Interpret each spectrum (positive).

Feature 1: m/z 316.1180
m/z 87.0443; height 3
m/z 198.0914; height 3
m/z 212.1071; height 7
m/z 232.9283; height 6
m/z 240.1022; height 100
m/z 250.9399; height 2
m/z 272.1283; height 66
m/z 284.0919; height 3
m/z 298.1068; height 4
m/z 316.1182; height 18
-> Best ion formula, uncertain: C17H18NO5+.
Peak assignments: 212.1071: C14H14NO+ | 240.1022: C15H14NO2+ (C2H4O3 lost) | 272.1283: C16H18NO3+ (CO2 lost) | 316.1182: C17H18NO5+ (precursor)

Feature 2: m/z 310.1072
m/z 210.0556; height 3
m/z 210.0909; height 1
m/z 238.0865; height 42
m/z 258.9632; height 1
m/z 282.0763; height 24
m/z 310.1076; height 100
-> Best ion formula, uncertain: C18H16NO4+.
Peak assignments: 210.0556: C13H8NO2+ | 238.0865: C15H12NO2+ (C3H4O2 lost) | 282.0763: C16H12NO4+ (C2H4 lost) | 310.1076: C18H16NO4+ (precursor)

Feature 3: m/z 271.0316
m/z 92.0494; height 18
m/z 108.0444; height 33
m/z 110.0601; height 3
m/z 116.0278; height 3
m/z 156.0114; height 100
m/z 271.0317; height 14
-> Putatively sulfamethizole (C9H10N4O2S2, [M+H]+): Nc1ccc(S(=O)(=O)Nc2nnc(C)s2)cc1. Compound class: Benzene and substituted derivatives.
Peak assignments: 92.0494: C6H6N+ from *c1ccc(N)cc1 | 108.0444: C6H6NO+ | 110.0601: C6H8NO+ | 116.0278: C3H6N3S+ | 156.0114: C6H6NO2S+ from *S(=O)(=O)c1ccc(N)cc1 | 271.0317: C9H11N4O2S2+ (precursor)

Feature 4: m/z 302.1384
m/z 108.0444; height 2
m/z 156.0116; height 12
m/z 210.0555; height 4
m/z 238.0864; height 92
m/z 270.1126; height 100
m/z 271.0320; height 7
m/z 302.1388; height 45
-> Best ion formula, uncertain: C17H20NO4+.
Ranked candidates for C17H19NO4 [M+H]+: COC(=O)C1=C(C)NC(C)=C(C(=O)OC)C1c1ccccc1 (0.07) | CCc1ccc(C2C(C(=O)OC)=CNC=C2C(=O)OC)cc1 (0.04) | not listed (0.89)
Peak assignments: 238.0864: C15H12NO2+ (C2H8O2 lost) | 270.1126: C16H16NO3+ (CH4O lost) | 302.1388: C17H20NO4+ (precursor)

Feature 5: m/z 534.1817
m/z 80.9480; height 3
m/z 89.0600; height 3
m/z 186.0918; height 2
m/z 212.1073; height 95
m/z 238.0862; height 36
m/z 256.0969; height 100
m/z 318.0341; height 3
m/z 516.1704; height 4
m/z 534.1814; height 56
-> Level 4: C22H32NO14+.
Peak assignments: 212.1073: C14H14NO+ | 238.0862: C15H12NO2+ | 256.0969: C15H14NO3+ | 516.1704: C22H30NO13+ (H2O lost) | 534.1814: C22H32NO14+ (precursor)

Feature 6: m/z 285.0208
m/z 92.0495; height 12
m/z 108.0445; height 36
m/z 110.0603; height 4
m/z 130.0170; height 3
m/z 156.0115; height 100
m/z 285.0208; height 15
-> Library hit: Sulfachloropyridazine; C10H9ClN4O2S; [M+H]+; Nc1ccc(S(=O)(=O)Nc2ccc(Cl)nn2)cc1. (Benzene and substituted derivatives).
Peak assignments: 92.0495: C6H6N+ from *c1ccc(N)cc1 | 108.0445: C6H6NO+ | 110.0603: C6H8NO+ | 130.0170: C4H5ClN3+ from *Nc1ccc(Cl)nn1 | 156.0115: C6H6NO2S+ from *S(=O)(=O)c1ccc(N)cc1 | 285.0208: C10H10ClN4O2S+ (precursor)

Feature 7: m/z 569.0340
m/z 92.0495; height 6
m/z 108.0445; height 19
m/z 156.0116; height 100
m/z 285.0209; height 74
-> Composition C20H19Cl2N8O4S2+; not identified further. Class: Benzene and substituted derivatives.
Peak assignments: 92.0495: C6H6N+ | 108.0445: C6H6NO+

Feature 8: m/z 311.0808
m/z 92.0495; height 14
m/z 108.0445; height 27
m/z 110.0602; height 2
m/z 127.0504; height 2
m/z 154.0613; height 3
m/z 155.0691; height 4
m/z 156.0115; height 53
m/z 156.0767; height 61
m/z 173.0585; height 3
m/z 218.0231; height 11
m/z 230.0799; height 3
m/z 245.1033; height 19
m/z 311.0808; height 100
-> Neutral formula C12H14N4O4S ([M+H]+); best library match Sulfadimethoxine, SMILES COc1cc(NS(=O)(=O)c2ccc(N)cc2)nc(OC)n1. (Benzenoids > Benzene and substituted derivatives).
Peak assignments: 92.0495: C6H6N+ from *c1ccc(N)cc1 | 108.0445: C6H6NO+ | 110.0602: C6H8NO+ | 127.0504: C5H7N2O2+ | 154.0613: C6H8N3O2+ from *Nc1cc(OC)nc(OC)n1 | 156.0115: C6H6NO2S+ from *S(=O)(=O)c1ccc(N)cc1 | 156.0767: C6H10N3O2+ from *Nc1cc(OC)nc(OC)n1 | 218.0231: C6H8N3O4S+ from *S(=O)(=O)Nc1cc(OC)nc(OC)n1 | 245.1033: C12H13N4O2+ (H2O2S lost) | 311.0808: C12H15N4O4S+ (precursor)

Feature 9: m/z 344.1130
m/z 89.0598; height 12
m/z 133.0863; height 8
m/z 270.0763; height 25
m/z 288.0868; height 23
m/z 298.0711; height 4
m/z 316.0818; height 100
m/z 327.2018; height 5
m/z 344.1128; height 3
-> Best ion formula, uncertain: C18H18NO6+.
Peak assignments: 89.0598: C4H9O2+ | 270.0763: C15H12NO4+ (C3H6O2 lost) | 288.0868: C15H14NO5+ (C3H4O lost) | 316.0818: C16H14NO6+ (C2H4 lost) | 344.1128: C18H18NO6+ (precursor)

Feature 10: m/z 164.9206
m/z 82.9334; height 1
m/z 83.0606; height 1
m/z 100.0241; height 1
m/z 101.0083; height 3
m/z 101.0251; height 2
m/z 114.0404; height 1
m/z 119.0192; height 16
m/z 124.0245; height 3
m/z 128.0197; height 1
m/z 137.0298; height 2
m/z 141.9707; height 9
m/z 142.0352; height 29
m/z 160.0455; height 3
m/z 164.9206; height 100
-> Not annotated.

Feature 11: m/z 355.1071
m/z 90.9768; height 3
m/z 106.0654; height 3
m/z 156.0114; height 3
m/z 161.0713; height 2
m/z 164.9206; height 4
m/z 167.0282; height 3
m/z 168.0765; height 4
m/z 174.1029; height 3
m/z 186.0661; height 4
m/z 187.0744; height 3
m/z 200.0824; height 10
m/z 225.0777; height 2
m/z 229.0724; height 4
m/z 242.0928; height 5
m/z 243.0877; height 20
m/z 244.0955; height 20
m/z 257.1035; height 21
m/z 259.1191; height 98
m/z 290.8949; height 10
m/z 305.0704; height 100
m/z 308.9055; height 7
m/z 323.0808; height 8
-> C14H19N4O5S+; most likely C14H18N4O5S as [M+H]+. No structure assigned.
Peak assignments: 168.0765: C7H10N3O2+ | 186.0661: C10H8N3O+ | 200.0824: C11H10N3O+ | 242.0928: C13H12N3O2+ | 243.0877: C12H11N4O2+ | 244.0955: C12H12N4O2+• | 257.1035: C13H13N4O2+ (CH6O3S lost) | 259.1191: C13H15N4O2+ (CH4O3S lost) | 305.0704: C13H13N4O3S+ (CH6O2 lost) | 323.0808: C13H15N4O4S+ (CH4O lost)

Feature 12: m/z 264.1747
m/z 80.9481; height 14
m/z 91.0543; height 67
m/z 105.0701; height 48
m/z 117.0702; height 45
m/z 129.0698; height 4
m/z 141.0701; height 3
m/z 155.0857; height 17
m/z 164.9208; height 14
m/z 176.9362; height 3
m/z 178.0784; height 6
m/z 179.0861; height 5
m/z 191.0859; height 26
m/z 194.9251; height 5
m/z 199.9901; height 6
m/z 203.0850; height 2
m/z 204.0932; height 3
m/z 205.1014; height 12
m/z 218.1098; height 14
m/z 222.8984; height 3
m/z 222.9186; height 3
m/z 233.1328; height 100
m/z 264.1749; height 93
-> Composition C19H22N+; not identified further. Class: Dibenzocycloheptenes.
Peak assignments: 91.0543: C7H7+ | 105.0701: C8H9+ | 117.0702: C9H9+ | 155.0857: C12H11+ | 179.0861: C14H11+ (C5H11N lost) | 191.0859: C15H11+ (C4H11N lost) | 205.1014: C16H13+ (C3H9N lost) | 218.1098: C17H14+• | 233.1328: C18H17+ (CH5N lost) | 264.1749: C19H22N+ (precursor)

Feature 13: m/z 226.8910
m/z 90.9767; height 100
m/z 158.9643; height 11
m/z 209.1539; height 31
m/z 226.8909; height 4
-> No confident match or formula.

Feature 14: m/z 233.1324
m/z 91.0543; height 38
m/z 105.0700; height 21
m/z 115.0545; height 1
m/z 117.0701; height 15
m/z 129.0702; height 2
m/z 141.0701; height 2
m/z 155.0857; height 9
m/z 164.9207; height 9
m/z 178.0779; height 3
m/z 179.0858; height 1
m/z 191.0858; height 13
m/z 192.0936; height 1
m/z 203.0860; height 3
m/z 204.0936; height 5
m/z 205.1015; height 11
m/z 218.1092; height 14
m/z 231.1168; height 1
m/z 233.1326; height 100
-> Composition C18H17+; not identified further.
Peak assignments: 91.0543: C7H7+ | 105.0700: C8H9+ | 117.0701: C9H9+ | 129.0702: C10H9+ | 141.0701: C11H9+ (C7H8 lost) | 155.0857: C12H11+ (C6H6 lost) | 191.0858: C15H11+ (C3H6 lost) | 203.0860: C16H11+ (C2H6 lost) | 204.0936: C16H12+• | 205.1015: C16H13+ (C2H4 lost) | 218.1092: C17H14+• | 233.1326: C18H17+ (precursor)

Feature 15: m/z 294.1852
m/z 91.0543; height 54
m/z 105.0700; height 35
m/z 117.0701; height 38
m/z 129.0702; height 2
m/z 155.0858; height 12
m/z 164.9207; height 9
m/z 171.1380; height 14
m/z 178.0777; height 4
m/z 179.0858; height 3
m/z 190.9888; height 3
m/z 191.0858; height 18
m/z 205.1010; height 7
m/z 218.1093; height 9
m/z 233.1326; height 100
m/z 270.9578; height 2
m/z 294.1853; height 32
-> Composition C20H24NO+; not identified further. Class: Dibenzocycloheptenes.
Peak assignments: 91.0543: C7H7+ | 105.0700: C8H9+ | 117.0701: C9H9+ | 155.0858: C12H11+ | 191.0858: C15H11+ | 205.1010: C16H13+ (C4H11NO lost) | 233.1326: C18H17+ (C2H7NO lost) | 294.1853: C20H24NO+ (precursor)

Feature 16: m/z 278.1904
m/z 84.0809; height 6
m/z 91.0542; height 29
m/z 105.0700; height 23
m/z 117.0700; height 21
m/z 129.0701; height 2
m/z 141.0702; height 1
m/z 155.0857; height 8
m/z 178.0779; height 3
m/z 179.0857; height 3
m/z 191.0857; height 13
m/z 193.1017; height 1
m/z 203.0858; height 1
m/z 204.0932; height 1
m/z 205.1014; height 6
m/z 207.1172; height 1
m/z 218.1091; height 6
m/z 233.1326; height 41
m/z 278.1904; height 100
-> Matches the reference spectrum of Amitriptyline. Formula C20H23N, ion [M+H]+, structure c1ccc2c(c1)C(=CCCN(C)C)c1ccccc1CC2. Compound class: Benzenoids / Dibenzocycloheptenes.
Peak assignments: 84.0809: C5H10N+ | 91.0542: C7H7+ benzyl/tropylium | 105.0700: C8H9+ | 117.0700: C9H9+ | 129.0701: C10H9+ | 141.0702: C11H9+ | 155.0857: C12H11+ | 179.0857: C14H11+ (C6H13N lost) | 191.0857: C15H11+ (C5H13N lost) | 193.1017: C15H13+ (C5H11N lost) | 205.1014: C16H13+ from *C=C1c2ccccc2CCc2ccccc21 | 207.1172: C16H15+ from *C=C1c2ccccc2CCc2ccccc21 | 218.1091: C17H14+• | 233.1326: C18H17+ (C2H7N lost) | 278.1904: C20H24N+ (precursor)

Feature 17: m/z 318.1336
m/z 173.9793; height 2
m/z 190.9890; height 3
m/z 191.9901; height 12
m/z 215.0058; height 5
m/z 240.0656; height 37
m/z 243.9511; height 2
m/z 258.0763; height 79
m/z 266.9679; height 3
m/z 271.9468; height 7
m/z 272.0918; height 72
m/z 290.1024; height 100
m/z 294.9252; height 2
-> C17H20NO5+; most likely C17H19NO5 as [M+H]+. No structure assigned.
Peak assignments: 240.0656: C14H10NO3+ (C3H10O2 lost) | 258.0763: C14H12NO4+ (C3H8O lost) | 272.0918: C15H14NO4+ (C2H6O lost) | 290.1024: C15H16NO5+ (C2H4 lost)

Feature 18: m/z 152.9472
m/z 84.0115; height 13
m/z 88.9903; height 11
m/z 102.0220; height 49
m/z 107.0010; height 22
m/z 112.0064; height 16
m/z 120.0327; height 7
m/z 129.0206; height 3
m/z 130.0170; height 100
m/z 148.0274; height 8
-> Not annotated.

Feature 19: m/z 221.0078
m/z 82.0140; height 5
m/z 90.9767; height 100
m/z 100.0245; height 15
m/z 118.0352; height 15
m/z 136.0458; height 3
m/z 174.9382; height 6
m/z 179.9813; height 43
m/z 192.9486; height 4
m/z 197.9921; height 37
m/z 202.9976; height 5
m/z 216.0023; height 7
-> No annotation.

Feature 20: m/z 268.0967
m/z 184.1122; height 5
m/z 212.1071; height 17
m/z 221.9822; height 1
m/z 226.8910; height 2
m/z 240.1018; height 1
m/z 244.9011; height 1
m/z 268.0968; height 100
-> Composition C16H14NO3+; not identified further. Class: Coumarins and derivatives.
Peak assignments: 184.1122: C13H14N+ (C3O3 lost) | 212.1071: C14H14NO+ (C2O2 lost) | 240.1018: C15H14NO2+ (CO lost) | 268.0968: C16H14NO3+ (precursor)

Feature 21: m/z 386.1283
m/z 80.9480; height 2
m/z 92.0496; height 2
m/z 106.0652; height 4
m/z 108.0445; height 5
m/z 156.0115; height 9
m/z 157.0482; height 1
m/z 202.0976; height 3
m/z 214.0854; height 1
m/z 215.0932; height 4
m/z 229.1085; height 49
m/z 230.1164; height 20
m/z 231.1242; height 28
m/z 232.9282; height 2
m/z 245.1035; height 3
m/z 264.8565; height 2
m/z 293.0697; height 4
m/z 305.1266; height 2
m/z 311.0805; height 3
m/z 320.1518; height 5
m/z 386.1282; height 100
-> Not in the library, but it fragments like Sulfapyrazole (Cc1cc(NS(=O)(=O)c2ccc(N)cc2)n(-c2ccccc2)n1) offset by +57.0215 = +C2H3NO. Ion C18H20N5O3S+, neutral C18H19N5O3S. Treat the relationship as a lead only.
Peak assignments: 92.0496: C6H6N+ | 106.0652: C7H8N+ | 108.0445: C6H6NO+ | 156.0115: C6H6NO2S+ | 202.0976: C11H12N3O+ | 215.0932: C11H11N4O+ | 229.1085: C12H13N4O+ | 230.1164: C12H14N4O+• | 231.1242: C12H15N4O+ | 293.0697: C12H13N4O3S+ (C6H7N lost) | 386.1282: C18H20N5O3S+ (precursor)

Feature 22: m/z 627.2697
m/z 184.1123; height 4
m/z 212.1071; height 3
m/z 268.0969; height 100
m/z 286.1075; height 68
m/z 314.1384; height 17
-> Composition C36H39N2O8+; not identified further. Class: Coumarins and derivatives.
Ranked candidates for C18H19NO4 [2M+H]+: Coumarin 314, CCOC(=O)c1cc2cc3c4c(c2oc1=O)CCCN4CCC3 (0.30) | not listed (0.70)
Peak assignments: 268.0969: C16H14NO3+ | 286.1075: C16H16NO4+ | 314.1384: C18H20NO4+

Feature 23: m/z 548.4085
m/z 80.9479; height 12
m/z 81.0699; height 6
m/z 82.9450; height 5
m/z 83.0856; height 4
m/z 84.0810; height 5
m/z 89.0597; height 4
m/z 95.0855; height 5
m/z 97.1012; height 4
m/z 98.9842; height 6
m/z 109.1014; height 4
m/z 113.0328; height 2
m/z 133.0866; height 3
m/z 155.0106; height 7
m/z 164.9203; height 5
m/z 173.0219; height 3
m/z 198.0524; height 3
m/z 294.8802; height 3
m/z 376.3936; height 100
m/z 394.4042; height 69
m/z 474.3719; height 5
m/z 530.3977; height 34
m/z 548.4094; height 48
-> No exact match. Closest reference: LPE O-18:2 ([M+H]+ 464.3136), shifted by +84.0939 (+C6H12). That gives C29H58NO6P ([M+H]+). Likely change: C6H12 more (longer chain). The scaffold is a hypothesis.
Peak assignments: 81.0699: C6H9+ | 83.0856: C6H11+ | 84.0810: C5H10N+ | 95.0855: C7H11+ | 97.1012: C7H13+ | 98.9842: H4O4P+ | 109.1014: C8H13+ | 155.0106: C3H8O5P+ | 394.4042: C26H52NO+ | 474.3719: C26H53NO4P+ (C3H6O2 lost) | 530.3977: C29H57NO5P+ (H2O lost) | 548.4094: C29H59NO6P+ (precursor)

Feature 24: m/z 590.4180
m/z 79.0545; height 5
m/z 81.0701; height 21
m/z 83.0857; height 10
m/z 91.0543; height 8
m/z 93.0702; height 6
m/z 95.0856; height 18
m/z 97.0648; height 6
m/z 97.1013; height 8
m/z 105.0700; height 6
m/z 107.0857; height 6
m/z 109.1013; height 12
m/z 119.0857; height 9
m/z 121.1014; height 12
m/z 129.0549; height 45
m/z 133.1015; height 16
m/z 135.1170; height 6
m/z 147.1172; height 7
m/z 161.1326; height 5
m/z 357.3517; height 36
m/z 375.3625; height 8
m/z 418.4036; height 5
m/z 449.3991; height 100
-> Composition C31H61NO7P+; not identified further. Class: Glycerophospholipids.
Peak assignments: 79.0545: C6H7+ | 81.0701: C6H9+ | 83.0857: C6H11+ | 91.0543: C7H7+ | 93.0702: C7H9+ | 95.0856: C7H11+ | 97.0648: C6H9O+ | 97.1013: C7H13+ | 105.0700: C8H9+ | 107.0857: C8H11+ | 109.1013: C8H13+ | 119.0857: C9H11+ | 121.1014: C9H13+ | 129.0549: C6H9O3+ | 133.1015: C10H13+ | 135.1170: C10H15+ | 147.1172: C11H15+ | 161.1326: C12H17+ | 357.3517: C26H45+ | 375.3625: C26H47O+ | 418.4036: C28H52NO+ | 449.3991: C29H53O3+

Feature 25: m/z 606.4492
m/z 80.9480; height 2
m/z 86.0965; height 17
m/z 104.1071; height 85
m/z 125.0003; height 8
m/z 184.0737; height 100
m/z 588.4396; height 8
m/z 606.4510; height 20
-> LPC 24:1, C32H64NO7P, [M+H]+; lysophosphatidylcholine by its class-specific fragments.
Peak assignments: 86.0965: C5H12N+ | 104.1071: C5H14NO+ | 125.0003: C2H6O4P+ | 184.0737: C5H15NO4P+ | 588.4396: C32H63NO6P+ (H2O lost) | 606.4510: C32H65NO7P+ (precursor)

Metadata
Acquired on: Q Exactive
Preparation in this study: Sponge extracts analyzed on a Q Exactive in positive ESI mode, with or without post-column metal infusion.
Sample metadata: run type: pooled QC; method: positive mode, V/Ca/Mg infusion
Title: 06102022 QE pos-mode
